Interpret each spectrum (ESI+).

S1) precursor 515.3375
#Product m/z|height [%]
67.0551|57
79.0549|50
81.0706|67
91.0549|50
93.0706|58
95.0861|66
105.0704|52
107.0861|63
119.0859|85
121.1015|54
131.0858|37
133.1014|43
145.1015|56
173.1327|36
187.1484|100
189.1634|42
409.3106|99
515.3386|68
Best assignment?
The ion is C31H47O6+. Energy setting: 27.5.
Peaks: 515.3386: precursor; 409.3106: C28H41O2+; 189.1634: C14H21+; 187.1484: C14H19+; 173.1327: C13H17+; 145.1015: C11H13+; 133.1014: C10H13+; 131.0858: C10H11+; 121.1015: C9H13+; 119.0859: C9H11+; 107.0861: C8H11+; 105.0704: C8H9+; 95.0861: C7H11+; 93.0706: C7H9+; 91.0549: C7H7+; 81.0706: C6H9+; 79.0549: C6H7+; 67.0551: C5H7+

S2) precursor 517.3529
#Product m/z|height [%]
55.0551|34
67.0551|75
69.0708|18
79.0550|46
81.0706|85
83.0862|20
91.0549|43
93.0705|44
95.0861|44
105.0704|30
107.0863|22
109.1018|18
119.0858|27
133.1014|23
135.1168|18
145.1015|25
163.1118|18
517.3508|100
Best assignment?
The ion is C31H49O6+. Energy setting: 27.5.
Peaks: 517.3508: precursor; 163.1118: C11H15O+; 145.1015: C11H13+; 135.1168: C10H15+; 133.1014: C10H13+; 119.0858: C9H11+; 109.1018: C8H13+; 107.0863: C8H11+; 105.0704: C8H9+; 95.0861: C7H11+; 93.0705: C7H9+; 91.0549: C7H7+; 83.0862: C6H11+; 81.0706: C6H9+; 79.0550: C6H7+; 69.0708: C5H9+; 67.0551: C5H7+; 55.0551: C4H7+

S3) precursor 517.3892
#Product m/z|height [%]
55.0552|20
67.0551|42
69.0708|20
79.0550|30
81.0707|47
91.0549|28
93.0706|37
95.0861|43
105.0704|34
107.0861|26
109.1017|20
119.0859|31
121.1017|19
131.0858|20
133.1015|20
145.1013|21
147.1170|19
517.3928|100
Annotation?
The ion is C32H53O5+. Energy setting: 27.5.
Peaks: 517.3928: precursor; 147.1170: C11H15+; 145.1013: C11H13+; 133.1015: C10H13+; 131.0858: C10H11+; 121.1017: C9H13+; 119.0859: C9H11+; 109.1017: C8H13+; 107.0861: C8H11+; 105.0704: C8H9+; 95.0861: C7H11+; 93.0706: C7H9+; 91.0549: C7H7+; 81.0707: C6H9+; 79.0550: C6H7+; 69.0708: C5H9+; 67.0551: C5H7+; 55.0552: C4H7+

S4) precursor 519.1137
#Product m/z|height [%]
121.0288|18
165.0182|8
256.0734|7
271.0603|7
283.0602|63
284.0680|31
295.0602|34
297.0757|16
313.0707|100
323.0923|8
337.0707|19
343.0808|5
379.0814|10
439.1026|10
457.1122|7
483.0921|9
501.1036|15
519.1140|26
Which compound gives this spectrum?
Likely formula C24H22O13 ([M+H]+, ion C24H23O13+). Energy setting: 27.5.
Peaks: 519.1140: precursor; 501.1036: C24H21O12+; 483.0921: C24H19O11+; 439.1026: C23H19O9+; 379.0814: C21H15O7+; 337.0707: C19H13O6+; 323.0923: C19H15O5+; 313.0707: C17H13O6+; 297.0757: C17H13O5+; 295.0602: C17H11O5+; 284.0680: C16H12O5+•; 283.0602: C16H11O5+; 271.0603: C15H11O5+; 165.0182: C8H5O4+; 121.0288: C7H5O2+

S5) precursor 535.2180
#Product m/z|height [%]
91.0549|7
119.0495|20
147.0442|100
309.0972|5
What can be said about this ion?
The ion is C27H35O11+. Energy setting: 27.5.
Peaks: 309.0972: C15H17O7+; 147.0442: C9H7O2+; 119.0495: C8H7O+; 91.0549: C7H7+

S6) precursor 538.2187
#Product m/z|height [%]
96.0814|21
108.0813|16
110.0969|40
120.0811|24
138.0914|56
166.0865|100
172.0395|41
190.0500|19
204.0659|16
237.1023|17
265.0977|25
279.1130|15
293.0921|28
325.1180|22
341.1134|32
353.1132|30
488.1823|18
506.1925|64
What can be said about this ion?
Likely formula C28H31N3O8 ([M+H]+, ion C28H32N3O8+). Energy setting: 27.5.
Peaks: 506.1925: C27H28N3O7+; 488.1823: C27H26N3O6+; 353.1132: C19H17N2O5+; 341.1134: C18H17N2O5+; 293.0921: C17H13N2O3+; 279.1130: C17H15N2O2+; 265.0977: C16H13N2O2+; 237.1023: C15H13N2O+; 204.0659: C11H10NO3+; 190.0500: C10H8NO3+; 172.0395: C10H6NO2+; 166.0865: C9H12NO2+; 138.0914: C8H12NO+; 120.0811: C8H10N+; 110.0969: C7H12N+; 108.0813: C7H10N+; 96.0814: C6H10N+

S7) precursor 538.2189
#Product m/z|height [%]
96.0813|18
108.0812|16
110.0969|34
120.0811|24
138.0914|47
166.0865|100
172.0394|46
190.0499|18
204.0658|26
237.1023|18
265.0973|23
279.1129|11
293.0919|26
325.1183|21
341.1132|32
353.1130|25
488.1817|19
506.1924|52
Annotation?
Likely formula C28H31N3O8 ([M+H]+, ion C28H32N3O8+). Energy setting: 27.5.
Peaks: 506.1924: C27H28N3O7+; 488.1817: C27H26N3O6+; 353.1130: C19H17N2O5+; 341.1132: C18H17N2O5+; 325.1183: C18H17N2O4+; 293.0919: C17H13N2O3+; 279.1129: C17H15N2O2+; 265.0973: C16H13N2O2+; 237.1023: C15H13N2O+; 204.0658: C11H10NO3+; 190.0499: C10H8NO3+; 172.0394: C10H6NO2+; 166.0865: C9H12NO2+; 138.0914: C8H12NO+; 120.0811: C8H10N+; 110.0969: C7H12N+; 108.0812: C7H10N+; 96.0813: C6H10N+

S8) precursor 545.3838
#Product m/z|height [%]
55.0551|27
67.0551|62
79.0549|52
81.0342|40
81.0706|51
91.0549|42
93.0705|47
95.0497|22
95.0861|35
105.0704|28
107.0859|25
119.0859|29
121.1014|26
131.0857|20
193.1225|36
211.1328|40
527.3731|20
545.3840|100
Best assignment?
The ion is C33H53O6+. Energy setting: 27.5.
Peaks: 545.3840: precursor; 527.3731: C33H51O5+; 211.1328: C12H19O3+; 193.1225: C12H17O2+; 131.0857: C10H11+; 121.1014: C9H13+; 119.0859: C9H11+; 107.0859: C8H11+; 105.0704: C8H9+; 95.0861: C7H11+; 95.0497: C6H7O+; 93.0705: C7H9+; 91.0549: C7H7+; 81.0706: C6H9+; 81.0342: C5H5O+; 79.0549: C6H7+; 67.0551: C5H7+; 55.0551: C4H7+

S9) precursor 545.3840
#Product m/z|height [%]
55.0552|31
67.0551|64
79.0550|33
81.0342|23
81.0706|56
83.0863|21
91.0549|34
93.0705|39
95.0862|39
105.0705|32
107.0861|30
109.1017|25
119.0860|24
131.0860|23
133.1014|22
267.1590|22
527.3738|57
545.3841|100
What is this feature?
The ion is C33H53O6+. Energy setting: 27.5.
Peaks: 545.3841: precursor; 527.3738: C33H51O5+; 267.1590: C15H23O4+; 133.1014: C10H13+; 131.0860: C10H11+; 119.0860: C9H11+; 109.1017: C8H13+; 107.0861: C8H11+; 105.0705: C8H9+; 95.0862: C7H11+; 93.0705: C7H9+; 91.0549: C7H7+; 83.0863: C6H11+; 81.0706: C6H9+; 81.0342: C5H5O+; 79.0550: C6H7+; 67.0551: C5H7+; 55.0552: C4H7+

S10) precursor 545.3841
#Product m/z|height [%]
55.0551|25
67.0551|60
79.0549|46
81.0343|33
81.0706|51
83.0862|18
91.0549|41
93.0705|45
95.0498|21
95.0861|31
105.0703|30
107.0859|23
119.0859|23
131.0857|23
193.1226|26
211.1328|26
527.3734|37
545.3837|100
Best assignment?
The ion is C33H53O6+. Energy setting: 27.5.
Peaks: 545.3837: precursor; 527.3734: C33H51O5+; 211.1328: C12H19O3+; 193.1226: C12H17O2+; 131.0857: C10H11+; 119.0859: C9H11+; 107.0859: C8H11+; 105.0703: C8H9+; 95.0861: C7H11+; 95.0498: C6H7O+; 93.0705: C7H9+; 91.0549: C7H7+; 83.0862: C6H11+; 81.0706: C6H9+; 81.0343: C5H5O+; 79.0549: C6H7+; 67.0551: C5H7+; 55.0551: C4H7+

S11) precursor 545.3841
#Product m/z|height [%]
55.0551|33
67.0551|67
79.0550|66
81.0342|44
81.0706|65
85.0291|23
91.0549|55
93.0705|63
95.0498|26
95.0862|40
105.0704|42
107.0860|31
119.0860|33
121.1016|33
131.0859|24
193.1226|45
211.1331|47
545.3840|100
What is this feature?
The ion is C33H53O6+. Energy setting: 27.5.
Peaks: 545.3840: precursor; 211.1331: C12H19O3+; 193.1226: C12H17O2+; 131.0859: C10H11+; 121.1016: C9H13+; 119.0860: C9H11+; 107.0860: C8H11+; 105.0704: C8H9+; 95.0862: C7H11+; 95.0498: C6H7O+; 93.0705: C7H9+; 91.0549: C7H7+; 85.0291: C4H5O2+; 81.0706: C6H9+; 81.0342: C5H5O+; 79.0550: C6H7+; 67.0551: C5H7+; 55.0551: C4H7+

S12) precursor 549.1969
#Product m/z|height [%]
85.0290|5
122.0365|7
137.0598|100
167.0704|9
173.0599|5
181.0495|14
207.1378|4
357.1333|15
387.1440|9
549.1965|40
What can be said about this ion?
The ion is C27H33O12+. Energy setting: 27.5.
Peaks: 549.1965: precursor; 387.1440: C21H23O7+; 357.1333: C20H21O6+; 207.1378: C13H19O2+; 181.0495: C9H9O4+; 173.0599: C11H9O2+; 167.0704: C9H11O3+; 137.0598: C8H9O2+; 85.0290: C4H5O2+

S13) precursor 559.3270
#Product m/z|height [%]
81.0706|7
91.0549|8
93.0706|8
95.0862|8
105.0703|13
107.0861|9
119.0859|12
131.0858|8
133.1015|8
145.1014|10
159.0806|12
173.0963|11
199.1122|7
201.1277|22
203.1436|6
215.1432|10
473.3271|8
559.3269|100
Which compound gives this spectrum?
The ion is C32H47O8+. Energy setting: 27.5.
Peaks: 559.3269: precursor; 473.3271: C29H45O5+; 215.1432: C15H19O+; 203.1436: C14H19O+; 201.1277: C14H17O+; 199.1122: C14H15O+; 173.0963: C12H13O+; 159.0806: C11H11O+; 145.1014: C11H13+; 133.1015: C10H13+; 131.0858: C10H11+; 119.0859: C9H11+; 107.0861: C8H11+; 105.0703: C8H9+; 95.0862: C7H11+; 93.0706: C7H9+; 91.0549: C7H7+; 81.0706: C6H9+

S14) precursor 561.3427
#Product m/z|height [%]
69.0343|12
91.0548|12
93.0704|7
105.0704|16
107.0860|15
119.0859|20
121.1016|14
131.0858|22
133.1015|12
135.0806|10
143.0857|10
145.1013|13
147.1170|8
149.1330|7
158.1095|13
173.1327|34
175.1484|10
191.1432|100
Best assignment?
The ion is C32H49O8+. Energy setting: 27.5.
Peaks: 191.1432: C13H19O+; 175.1484: C13H19+; 173.1327: C13H17+; 158.1095: C12H14+•; 149.1330: C11H17+; 147.1170: C11H15+; 145.1013: C11H13+; 143.0857: C11H11+; 135.0806: C9H11O+; 133.1015: C10H13+; 131.0858: C10H11+; 121.1016: C9H13+; 119.0859: C9H11+; 107.0860: C8H11+; 105.0704: C8H9+; 93.0704: C7H9+; 91.0548: C7H7+; 69.0343: C4H5O+

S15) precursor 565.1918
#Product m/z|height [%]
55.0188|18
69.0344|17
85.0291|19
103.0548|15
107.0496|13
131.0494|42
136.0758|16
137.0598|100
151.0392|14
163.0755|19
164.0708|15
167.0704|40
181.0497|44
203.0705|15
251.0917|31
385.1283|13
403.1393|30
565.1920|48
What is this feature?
The ion is C27H33O13+. Energy setting: 27.5.
Peaks: 565.1920: precursor; 403.1393: C21H23O8+; 385.1283: C21H21O7+; 251.0917: C13H15O5+; 203.0705: C12H11O3+; 181.0497: C9H9O4+; 167.0704: C9H11O3+; 163.0755: C10H11O2+; 151.0392: C8H7O3+; 137.0598: C8H9O2+; 131.0494: C9H7O+; 107.0496: C7H7O+; 103.0548: C8H7+; 85.0291: C4H5O2+; 69.0344: C4H5O+; 55.0188: C3H3O+

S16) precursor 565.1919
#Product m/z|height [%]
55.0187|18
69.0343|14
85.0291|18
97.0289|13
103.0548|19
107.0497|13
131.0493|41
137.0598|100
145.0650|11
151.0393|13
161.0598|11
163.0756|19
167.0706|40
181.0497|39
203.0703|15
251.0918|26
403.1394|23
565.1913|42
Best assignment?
The ion is C27H33O13+. Class: Lignan glycosides. Energy setting: 27.5.
Peaks: 565.1913: precursor; 403.1394: C21H23O8+; 251.0918: C13H15O5+; 203.0703: C12H11O3+; 181.0497: C9H9O4+; 167.0706: C9H11O3+; 163.0756: C10H11O2+; 161.0598: C10H9O2+; 151.0393: C8H7O3+; 145.0650: C10H9O+; 137.0598: C8H9O2+; 131.0493: C9H7O+; 107.0497: C7H7O+; 103.0548: C8H7+; 97.0289: C5H5O2+; 85.0291: C4H5O2+; 69.0343: C4H5O+; 55.0187: C3H3O+

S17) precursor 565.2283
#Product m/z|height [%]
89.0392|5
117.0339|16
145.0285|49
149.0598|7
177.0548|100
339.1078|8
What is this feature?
The ion is C28H37O12+. Energy setting: 27.5.
Peaks: 339.1078: C16H19O8+; 177.0548: C10H9O3+; 149.0598: C9H9O2+; 145.0285: C9H5O2+; 117.0339: C8H5O+; 89.0392: C7H5+

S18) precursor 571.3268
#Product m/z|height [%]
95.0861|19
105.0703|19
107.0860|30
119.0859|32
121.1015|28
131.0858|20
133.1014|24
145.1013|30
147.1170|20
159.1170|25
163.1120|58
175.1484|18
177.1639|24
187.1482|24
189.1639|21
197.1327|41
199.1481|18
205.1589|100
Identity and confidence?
The ion is C33H47O8+. Energy setting: 27.5.
Peaks: 205.1589: C14H21O+; 199.1481: C15H19+; 197.1327: C15H17+; 189.1639: C14H21+; 187.1482: C14H19+; 177.1639: C13H21+; 175.1484: C13H19+; 163.1120: C11H15O+; 159.1170: C12H15+; 147.1170: C11H15+; 145.1013: C11H13+; 133.1014: C10H13+; 131.0858: C10H11+; 121.1015: C9H13+; 119.0859: C9H11+; 107.0860: C8H11+; 105.0703: C8H9+; 95.0861: C7H11+

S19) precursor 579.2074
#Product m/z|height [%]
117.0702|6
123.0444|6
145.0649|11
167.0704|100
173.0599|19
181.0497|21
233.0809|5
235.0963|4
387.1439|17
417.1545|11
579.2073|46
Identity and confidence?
The ion is C28H35O13+. Class: Lignan glycosides. Energy setting: 27.5.
Peaks: 579.2073: precursor; 417.1545: C22H25O8+; 387.1439: C21H23O7+; 235.0963: C13H15O4+; 233.0809: C13H13O4+; 181.0497: C9H9O4+; 173.0599: C11H9O2+; 167.0704: C9H11O3+; 145.0649: C10H9O+; 123.0444: C7H7O2+; 117.0702: C9H9+

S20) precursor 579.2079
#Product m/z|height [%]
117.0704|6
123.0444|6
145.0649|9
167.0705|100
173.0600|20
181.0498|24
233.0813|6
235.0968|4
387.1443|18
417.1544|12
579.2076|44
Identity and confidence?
The ion is C28H35O13+. Class: Lignan glycosides. Energy setting: 27.5.
Peaks: 579.2076: precursor; 417.1544: C22H25O8+; 387.1443: C21H23O7+; 235.0968: C13H15O4+; 233.0813: C13H13O4+; 181.0498: C9H9O4+; 173.0600: C11H9O2+; 167.0705: C9H11O3+; 145.0649: C10H9O+; 123.0444: C7H7O2+; 117.0704: C9H9+

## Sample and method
Source given for the study: Perilla frutescens
Acquired on: Q Exactive
Project: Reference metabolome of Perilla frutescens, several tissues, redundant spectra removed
